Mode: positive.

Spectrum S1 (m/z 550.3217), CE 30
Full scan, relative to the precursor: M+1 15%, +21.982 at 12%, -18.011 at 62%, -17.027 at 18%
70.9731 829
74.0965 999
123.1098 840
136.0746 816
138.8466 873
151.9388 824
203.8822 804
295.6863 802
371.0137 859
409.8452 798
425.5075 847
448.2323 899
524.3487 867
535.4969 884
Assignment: No confident match or formula. Observed at 29.0 min.

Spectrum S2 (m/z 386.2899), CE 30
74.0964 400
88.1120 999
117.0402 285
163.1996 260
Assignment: Ion formula C21H40NO5+; adduct and structure open. Observed at 29.2 min.
Candidates for C21H36O5 [M+NH4]+, with the chance of each: 30% Carboprost, CCCCCC(C)(O)C=CC1C(O)CC(O)C1CC=CCCCC(=O)O | 70% something else
Annotated peaks: m/z 74.0964 C4H12N+ | m/z 88.1120 C5H14N+

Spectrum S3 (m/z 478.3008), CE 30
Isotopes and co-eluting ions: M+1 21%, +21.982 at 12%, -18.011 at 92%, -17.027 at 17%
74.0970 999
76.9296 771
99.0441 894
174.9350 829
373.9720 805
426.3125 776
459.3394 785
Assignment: Not annotated. Observed at 29.5 min.

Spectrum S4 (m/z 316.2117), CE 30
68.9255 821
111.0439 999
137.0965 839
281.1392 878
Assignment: Ion formula C16H30NO5+; adduct and structure open. Observed at 30.0 min.
Annotated peaks: m/z 111.0439 C6H7O2+ | m/z 137.0965 C9H13O+

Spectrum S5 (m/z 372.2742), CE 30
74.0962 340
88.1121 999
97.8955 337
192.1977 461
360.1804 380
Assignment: Ion formula C20H38NO5+; adduct and structure open. Observed at 29.2 min.
Candidates for C20H34O5 [M+NH4]+, with the chance of each: 19% PGD1, CCCCCC(O)C=CC1C(=O)CC(O)C1CCCCCCC(=O)O | 81% something else
Annotated peaks: m/z 74.0962 C4H12N+ | m/z 88.1121 C5H14N+

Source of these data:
Organism or sample type: Caenorhabditis elegans
MS platform: Thermo Orbitrap ID-X Tribrid
Medium: NGM plates with OP50, 51 mM NaCl
Material: whole worms (day 1 adults)
Method: positive mode lipidomics, C18
Time: day 1 adult
Genotype: wild type
Run details: sample source: C.Elegans tissue
Title: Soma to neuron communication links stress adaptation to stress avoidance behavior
